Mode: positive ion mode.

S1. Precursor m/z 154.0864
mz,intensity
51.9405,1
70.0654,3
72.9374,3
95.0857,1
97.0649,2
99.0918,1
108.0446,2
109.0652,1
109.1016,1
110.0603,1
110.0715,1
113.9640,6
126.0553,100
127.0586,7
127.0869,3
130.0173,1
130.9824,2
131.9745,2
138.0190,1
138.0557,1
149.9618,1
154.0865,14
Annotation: Ion formula C8H12NO2+; adduct and structure open. Observed at 0.5 min.
Assigned peaks: 126.0553 C6H8NO2+; 154.0865 C8H12NO2+ (precursor)

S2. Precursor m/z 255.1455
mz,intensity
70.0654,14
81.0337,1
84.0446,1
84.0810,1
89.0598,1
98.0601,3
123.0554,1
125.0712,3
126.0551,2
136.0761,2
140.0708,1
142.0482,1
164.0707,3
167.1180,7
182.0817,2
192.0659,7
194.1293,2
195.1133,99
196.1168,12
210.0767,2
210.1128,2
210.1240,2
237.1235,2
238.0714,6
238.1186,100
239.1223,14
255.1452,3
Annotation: Ion formula C11H19N4O3+; adduct and structure open. Observed at 0.5 min.
Assigned peaks: 70.0654 C4H8N+; 167.1180 C9H15N2O+; 195.1133 C10H15N2O2+; 238.1186 C11H16N3O3+; 255.1452 C11H19N4O3+ (precursor)

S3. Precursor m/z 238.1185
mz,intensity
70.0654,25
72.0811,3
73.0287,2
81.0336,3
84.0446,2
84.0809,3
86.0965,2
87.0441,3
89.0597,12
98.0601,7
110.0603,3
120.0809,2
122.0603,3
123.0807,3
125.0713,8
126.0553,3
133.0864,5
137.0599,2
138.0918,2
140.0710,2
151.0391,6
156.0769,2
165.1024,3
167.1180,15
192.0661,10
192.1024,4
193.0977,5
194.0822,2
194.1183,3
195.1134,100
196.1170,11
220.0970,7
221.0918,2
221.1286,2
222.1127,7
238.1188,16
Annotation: Ion formula C11H16N3O3+; adduct and structure open. Observed at 0.5 min.
Assigned peaks: 70.0654 C4H8N+; 98.0601 C5H8NO+; 125.0713 C6H9N2O+; 151.0391 C8H7O3+; 167.1180 C9H15N2O+; 192.0661 C10H10NO3+; 193.0977 C10H13N2O2+; 195.1134 C10H15N2O2+; 238.1188 C11H16N3O3+ (precursor)

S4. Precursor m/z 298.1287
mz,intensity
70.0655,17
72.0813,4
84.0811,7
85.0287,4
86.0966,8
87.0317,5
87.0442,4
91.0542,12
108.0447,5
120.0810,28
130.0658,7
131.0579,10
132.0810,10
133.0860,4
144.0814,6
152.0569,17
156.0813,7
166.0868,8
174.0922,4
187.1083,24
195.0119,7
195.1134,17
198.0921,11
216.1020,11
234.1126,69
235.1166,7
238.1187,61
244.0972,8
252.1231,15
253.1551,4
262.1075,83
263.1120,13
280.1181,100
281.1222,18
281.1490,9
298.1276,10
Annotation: Ion C14H20NO6+, likely [M+H]+ of C14H19NO6; structure open. Likely class: Carboxylic acids and derivatives. Observed at 0.6 min.
Ranked candidates for C14H19NO6 [M+H]+: 24% O=C(O)C(Cc1ccccc1)NCC1(O)OCC(O)C1O; 19% O=C(O)C(Cc1ccccc1)NCC(=O)C(O)C(O)CO; 57% not listed
Assigned peaks: 70.0655 C4H8N+; 84.0811 C5H10N+; 85.0287 C4H5O2+; 86.0966 C5H12N+; 87.0442 C4H7O2+; 91.0542 C7H7+; 108.0447 C6H6NO+; 120.0810 C8H10N+; 130.0658 C9H8N+; 132.0810 C9H10N+; 144.0814 C10H10N+; 156.0813 C11H10N+; 166.0868 C9H12NO2+; 198.0921 C13H12NO+; 216.1020 C13H14NO2+; 234.1126 C13H16NO3+; 244.0972 C14H14NO3+; 252.1231 C13H18NO4+; 262.1075 C14H16NO4+; 280.1181 C14H18NO5+; 298.1276 C14H20NO6+ (precursor)

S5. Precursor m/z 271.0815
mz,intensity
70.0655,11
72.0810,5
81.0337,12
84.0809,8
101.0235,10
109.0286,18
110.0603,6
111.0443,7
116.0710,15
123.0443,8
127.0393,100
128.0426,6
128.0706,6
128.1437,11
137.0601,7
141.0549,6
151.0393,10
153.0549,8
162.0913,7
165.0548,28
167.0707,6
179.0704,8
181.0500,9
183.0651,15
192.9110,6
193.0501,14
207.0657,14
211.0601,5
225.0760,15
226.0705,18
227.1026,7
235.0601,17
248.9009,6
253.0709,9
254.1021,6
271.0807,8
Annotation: Ion C12H15O7+; neutral C12H14O7, RDBE 6; structure open. Observed at 0.6 min.
Assigned peaks: 81.0337 C5H5O+; 101.0235 C4H5O3+; 109.0286 C6H5O2+; 111.0443 C6H7O2+; 123.0443 C7H7O2+; 127.0393 C6H7O3+; 137.0601 C8H9O2+; 141.0549 C7H9O3+; 151.0393 C8H7O3+; 153.0549 C8H9O3+; 165.0548 C9H9O3+; 167.0707 C9H11O3+; 179.0704 C10H11O3+; 181.0500 C9H9O4+; 183.0651 C9H11O4+; 193.0501 C10H9O4+; 207.0657 C11H11O4+; 211.0601 C10H11O5+; 225.0760 C11H13O5+; 235.0601 C12H11O5+; 253.0709 C12H13O6+; 271.0807 C12H15O7+ (precursor)

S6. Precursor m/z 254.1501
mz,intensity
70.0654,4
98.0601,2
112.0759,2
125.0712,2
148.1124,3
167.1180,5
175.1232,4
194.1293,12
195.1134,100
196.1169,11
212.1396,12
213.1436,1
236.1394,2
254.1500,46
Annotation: Ion formula C12H20N3O3+; adduct and structure open. Likely class: Carboxylic acids and derivatives. Observed at 0.7 min.
Assigned peaks: 167.1180 C9H15N2O+; 175.1232 C11H15N2+; 194.1293 C10H16N3O+; 195.1134 C10H15N2O2+; 212.1396 C10H18N3O2+; 254.1500 C12H20N3O3+ (precursor)

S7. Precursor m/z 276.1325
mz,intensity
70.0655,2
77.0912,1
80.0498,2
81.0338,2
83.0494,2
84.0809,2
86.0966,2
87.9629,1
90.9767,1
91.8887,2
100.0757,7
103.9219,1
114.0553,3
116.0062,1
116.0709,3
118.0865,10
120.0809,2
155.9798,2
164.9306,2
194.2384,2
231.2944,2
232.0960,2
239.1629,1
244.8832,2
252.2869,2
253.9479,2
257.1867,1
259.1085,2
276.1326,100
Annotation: Ion C12H19N3NaO3+, likely [M+Na]+ of C12H19N3O3; structure open. Likely class: Carboxylic acids and derivatives. This ion alone may not settle the call. Observed at 0.7 min.
Assigned peaks: 70.0655 C4H8N+; 80.0498 C5H6N+; 81.0338 C5H5O+; 83.0494 C5H7O+; 84.0809 C5H10N+; 86.0966 C5H12N+; 100.0757 C5H10NO+; 114.0553 C5H8NO2+; 116.0709 C5H10NO2+; 118.0865 C5H12NO2+; 120.0809 C8H10N+; 276.1326 C12H19N3NaO3+ (precursor)

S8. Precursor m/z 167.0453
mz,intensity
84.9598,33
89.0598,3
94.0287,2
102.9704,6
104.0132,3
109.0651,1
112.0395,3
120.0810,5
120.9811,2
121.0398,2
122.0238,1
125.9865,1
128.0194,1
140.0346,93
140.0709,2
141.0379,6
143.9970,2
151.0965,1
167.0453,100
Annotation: Ion C7H7N2O3+, likely [M+H]+ of C7H6N2O3; structure open. Likely class: Pyridines and derivatives. Observed at 0.8 min.
Ranked candidates for C7H6N2O3 [M+H]+: 12% 6-carbamoylpyridine-2-carboxylic acid, NC(=O)c1cccc(C(=O)O)n1; 8% 2-carbamoylpyridine-4-carboxylic acid, NC(=O)c1cc(C(=O)O)ccn1; 80% not listed
Assigned peaks: 140.0346 C6H6NO3+; 167.0453 C7H7N2O3+ (precursor)

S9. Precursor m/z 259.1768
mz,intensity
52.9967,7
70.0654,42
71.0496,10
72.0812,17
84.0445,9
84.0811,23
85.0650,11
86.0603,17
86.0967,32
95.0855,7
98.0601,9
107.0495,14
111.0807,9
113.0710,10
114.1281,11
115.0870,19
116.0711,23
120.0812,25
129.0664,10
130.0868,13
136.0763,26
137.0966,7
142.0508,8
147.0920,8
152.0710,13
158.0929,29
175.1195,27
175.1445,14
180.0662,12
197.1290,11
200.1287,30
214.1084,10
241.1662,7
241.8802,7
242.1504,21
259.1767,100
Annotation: Ion C11H23N4O3+, likely [M+H]+ of C11H22N4O3; structure open. Likely class: Carboxylic acids and derivatives. Observed at 0.8 min.
Ranked candidates for C11H22N4O3 [M+H]+: 13% CC(C)CC(=O)NC(CCCNC(=N)N)C(=O)O (in silico); 9% Arg-C5:0, CCCCC(=O)NC(CCCNC(=N)N)C(=O)O (in silico); 78% not listed
Assigned peaks: 70.0654 C4H8N+; 71.0496 C4H7O+; 72.0812 C4H10N+; 84.0445 C4H6NO+; 84.0811 C5H10N+; 85.0650 C5H9O+; 86.0603 C4H8NO+; 86.0967 C5H12N+; 95.0855 C7H11+; 98.0601 C5H8NO+; 107.0495 C7H7O+; 111.0807 C7H11O+; 113.0710 C5H9N2O+; 114.1281 C7H16N+; 115.0870 C5H11N2O+; 116.0711 C5H10NO2+; 120.0812 C8H10N+; 129.0664 C5H9N2O2+; 130.0868 C6H12NO2+; 136.0763 C8H10NO+; 137.0966 C9H13O+; 142.0508 C6H8NO3+; 147.0920 C9H11N2+; 152.0710 C8H10NO2+; 158.0929 C6H12N3O2+; 175.1195 C6H15N4O2+; 175.1445 C8H19N2O2+; 197.1290 C10H17N2O2+; 200.1287 C10H18NO3+; 241.1662 C11H21N4O2+; 242.1504 C11H20N3O3+; 259.1767 C11H23N4O3+ (precursor)

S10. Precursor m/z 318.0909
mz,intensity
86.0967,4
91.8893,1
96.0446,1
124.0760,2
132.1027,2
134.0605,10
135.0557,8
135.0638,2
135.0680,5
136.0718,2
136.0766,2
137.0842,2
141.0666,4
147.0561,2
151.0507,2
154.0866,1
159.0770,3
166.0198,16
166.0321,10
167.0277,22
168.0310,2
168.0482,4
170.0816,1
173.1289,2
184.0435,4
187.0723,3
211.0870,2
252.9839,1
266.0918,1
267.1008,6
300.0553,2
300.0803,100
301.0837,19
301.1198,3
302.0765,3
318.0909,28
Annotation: Ion C15H16N3O3S+, likely [M+H]+ of C15H15N3O3S; structure open. Likely class: Benzimidazoles. Observed at 0.9 min.
Ranked candidates for C15H15N3O3S [M+H]+: 10% Cc1c(CSc2nc3ccc(O)cc3[nH]2)[nH]cc(CO)c1=O (in silico); 90% not listed
Assigned peaks: 134.0605 C8H8NO+; 135.0557 C7H7N2O+; 166.0198 C7H6N2OS+•; 166.0321 C8H8NOS+; 167.0277 C7H7N2OS+; 184.0435 C8H10NO2S+; 300.0803 C15H14N3O2S+; 318.0909 C15H16N3O3S+ (precursor)

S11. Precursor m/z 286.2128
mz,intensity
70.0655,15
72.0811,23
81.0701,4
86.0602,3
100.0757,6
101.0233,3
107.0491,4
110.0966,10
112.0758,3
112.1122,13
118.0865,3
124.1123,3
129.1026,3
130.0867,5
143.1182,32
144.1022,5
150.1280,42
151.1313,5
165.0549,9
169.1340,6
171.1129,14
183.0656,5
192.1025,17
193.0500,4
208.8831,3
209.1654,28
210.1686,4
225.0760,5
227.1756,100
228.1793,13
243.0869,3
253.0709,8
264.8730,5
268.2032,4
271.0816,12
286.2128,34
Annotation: C14H28N3O3+ fits the precursor and fragments; [M+H]+ of C14H27N3O3. Structure not assigned. Observed at 0.9 min.
Assigned peaks: 70.0655 C4H8N+; 72.0811 C4H10N+; 100.0757 C5H10NO+; 110.0966 C7H12N+; 112.1122 C7H14N+; 130.0867 C6H12NO2+; 143.1182 C7H15N2O+; 144.1022 C7H14NO2+; 150.1280 C10H16N+; 169.1340 C9H17N2O+; 171.1129 C8H15N2O2+; 209.1654 C12H21N2O+; 227.1756 C12H23N2O2+; 286.2128 C14H28N3O3+ (precursor)

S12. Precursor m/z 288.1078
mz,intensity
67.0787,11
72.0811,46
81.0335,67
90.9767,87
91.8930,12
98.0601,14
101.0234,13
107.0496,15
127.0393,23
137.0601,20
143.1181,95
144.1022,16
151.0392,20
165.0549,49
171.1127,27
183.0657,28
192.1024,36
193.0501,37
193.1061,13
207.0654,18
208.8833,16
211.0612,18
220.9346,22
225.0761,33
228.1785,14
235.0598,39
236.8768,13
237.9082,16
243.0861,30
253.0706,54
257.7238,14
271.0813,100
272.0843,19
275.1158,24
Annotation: Ion formula C12H18NO7+; adduct and structure open. Observed at 0.9 min.
Assigned peaks: 81.0335 C5H5O+; 101.0234 C4H5O3+; 107.0496 C7H7O+; 127.0393 C6H7O3+; 137.0601 C8H9O2+; 151.0392 C8H7O3+; 165.0549 C9H9O3+; 183.0657 C9H11O4+; 192.1024 C11H14NO2+; 193.0501 C10H9O4+; 207.0654 C11H11O4+; 211.0612 C10H11O5+; 225.0761 C11H13O5+; 235.0598 C12H11O5+; 243.0861 C11H15O6+; 253.0706 C12H13O6+; 271.0813 C12H15O7+

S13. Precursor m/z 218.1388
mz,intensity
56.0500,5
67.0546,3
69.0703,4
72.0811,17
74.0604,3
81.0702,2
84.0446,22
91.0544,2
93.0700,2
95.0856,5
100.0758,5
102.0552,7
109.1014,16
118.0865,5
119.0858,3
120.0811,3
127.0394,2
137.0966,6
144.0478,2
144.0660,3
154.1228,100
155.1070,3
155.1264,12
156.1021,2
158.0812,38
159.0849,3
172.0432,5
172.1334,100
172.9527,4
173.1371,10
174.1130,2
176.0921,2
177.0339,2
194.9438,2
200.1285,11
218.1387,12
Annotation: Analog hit: a known compound | CCCNC(CCC(=O)O)C(=O)O | [M+H]+ | delta +28.0313 | +C2H4. Formula C10H19NO4, [M+H]+. The scaffold is a hypothesis. Observed at 1.2 min.
Assigned peaks: 84.0446 C4H6NO+; 102.0552 C4H8NO2+; 154.1228 C9H16NO+; 158.0812 C7H12NO3+; 172.1334 C9H18NO2+; 176.0921 C7H14NO4+; 200.1285 C10H18NO3+; 218.1387 C10H20NO4+ (precursor)

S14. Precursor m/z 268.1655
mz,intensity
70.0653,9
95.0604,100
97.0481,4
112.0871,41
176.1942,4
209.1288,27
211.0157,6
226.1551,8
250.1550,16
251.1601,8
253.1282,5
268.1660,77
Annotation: Ion C13H22N3O3+, likely [M+H]+ of C13H21N3O3; structure open. Likely class: Fatty Acyls. Observed at 1.2 min.
Ranked candidates for C13H21N3O3 [M+H]+: 18% O=C(O)CCCCCCC(=O)NCCc1cnc[nH]1 (in silico); 82% not listed
Assigned peaks: 70.0653 C4H8N+; 95.0604 C5H7N2+; 112.0871 C5H10N3+; 209.1288 C11H17N2O2+; 226.1551 C11H20N3O2+; 250.1550 C13H20N3O2+; 268.1660 C13H22N3O3+ (precursor)

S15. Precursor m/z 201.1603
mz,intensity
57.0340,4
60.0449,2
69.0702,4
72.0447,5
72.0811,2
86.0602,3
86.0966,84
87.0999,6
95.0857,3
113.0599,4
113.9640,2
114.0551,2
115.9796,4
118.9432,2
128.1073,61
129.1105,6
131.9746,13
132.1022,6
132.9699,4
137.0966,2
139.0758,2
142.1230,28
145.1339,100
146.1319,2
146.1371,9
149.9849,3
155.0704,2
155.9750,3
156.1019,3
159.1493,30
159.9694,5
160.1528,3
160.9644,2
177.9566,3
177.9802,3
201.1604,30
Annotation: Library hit: CCC(=O)NCCCCCNC(C)=O; C10H20N2O2; [M+H]+. Observed at 1.3 min.
Assigned peaks: 57.0340 C3H5O+; 60.0449 C2H6NO+; 69.0702 C5H9+; 72.0447 C3H6NO+; 72.0811 C4H10N+; 86.0602 C4H8NO+; 86.0966 C5H12N+; 128.1073 C7H14NO+; 142.1230 C8H16NO+; 145.1339 C7H17N2O+; 159.1493 C8H19N2O+; 201.1604 C10H21N2O2+ (precursor)

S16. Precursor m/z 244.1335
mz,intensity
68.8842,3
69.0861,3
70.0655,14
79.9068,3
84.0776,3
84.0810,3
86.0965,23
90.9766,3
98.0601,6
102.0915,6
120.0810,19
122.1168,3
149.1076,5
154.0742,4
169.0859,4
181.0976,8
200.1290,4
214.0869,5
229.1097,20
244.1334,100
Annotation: Ion formula C15H18NO2+; adduct and structure open. Observed at 1.5 min.
Assigned peaks: 70.0655 C4H8N+; 84.0810 C5H10N+; 86.0965 C5H12N+; 98.0601 C5H8NO+; 102.0915 C5H12NO+; 120.0810 C8H10N+; 214.0869 C13H12NO2+; 229.1097 C14H15NO2+•; 244.1334 C15H18NO2+ (precursor)

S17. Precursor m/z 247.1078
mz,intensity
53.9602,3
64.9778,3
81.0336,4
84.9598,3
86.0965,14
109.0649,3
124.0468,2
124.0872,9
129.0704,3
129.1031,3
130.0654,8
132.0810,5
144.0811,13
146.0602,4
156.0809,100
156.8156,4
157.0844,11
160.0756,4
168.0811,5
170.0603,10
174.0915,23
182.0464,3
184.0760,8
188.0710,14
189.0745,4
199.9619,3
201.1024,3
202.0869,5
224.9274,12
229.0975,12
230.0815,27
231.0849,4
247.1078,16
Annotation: Ion C13H15N2O3+, likely [M+H]+ of C13H14N2O3; structure open. Observed at 1.7 min.
Ranked candidates for C13H14N2O3 [M+H]+: 43% O=C(O)C1Cc2c([nH]c3ccccc23)C(CO)N1; 4% 2-amino-5-(1H-indol-3-yl)-4-oxopentanoic acid, NC(CC(=O)Cc1c[nH]c2ccccc12)C(=O)O; 53% not listed
Assigned peaks: 130.0654 C9H8N+; 132.0810 C9H10N+; 144.0811 C10H10N+; 146.0602 C9H8NO+; 156.0809 C11H10N+; 168.0811 C12H10N+; 170.0603 C11H8NO+; 174.0915 C11H12NO+; 184.0760 C12H10NO+; 188.0710 C11H10NO2+; 202.0869 C12H12NO2+; 229.0975 C13H13N2O2+; 230.0815 C13H12NO3+; 247.1078 C13H15N2O3+ (precursor)

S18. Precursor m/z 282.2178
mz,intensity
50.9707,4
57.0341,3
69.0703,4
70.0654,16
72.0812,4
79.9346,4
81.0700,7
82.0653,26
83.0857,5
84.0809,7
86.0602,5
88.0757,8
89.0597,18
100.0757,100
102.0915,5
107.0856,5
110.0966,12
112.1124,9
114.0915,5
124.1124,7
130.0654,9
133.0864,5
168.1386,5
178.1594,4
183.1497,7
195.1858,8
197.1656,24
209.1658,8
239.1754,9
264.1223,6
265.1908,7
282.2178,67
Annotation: Ion formula C15H28N3O2+; adduct and structure open. Observed at 1.9 min.
Assigned peaks: 70.0654 C4H8N+; 81.0700 C6H9+; 82.0653 C5H8N+; 83.0857 C6H11+; 84.0809 C5H10N+; 86.0602 C4H8NO+; 88.0757 C4H10NO+; 100.0757 C5H10NO+; 102.0915 C5H12NO+; 107.0856 C8H11+; 110.0966 C7H12N+; 112.1124 C7H14N+; 114.0915 C6H12NO+; 124.1124 C8H14N+; 130.0654 C9H8N+; 168.1386 C10H18NO+; 178.1594 C12H20N+; 183.1497 C10H19N2O+; 195.1858 C12H23N2+; 197.1656 C11H21N2O+; 209.1658 C12H21N2O+; 239.1754 C13H23N2O2+; 265.1908 C15H25N2O2+; 282.2178 C15H28N3O2+ (precursor)

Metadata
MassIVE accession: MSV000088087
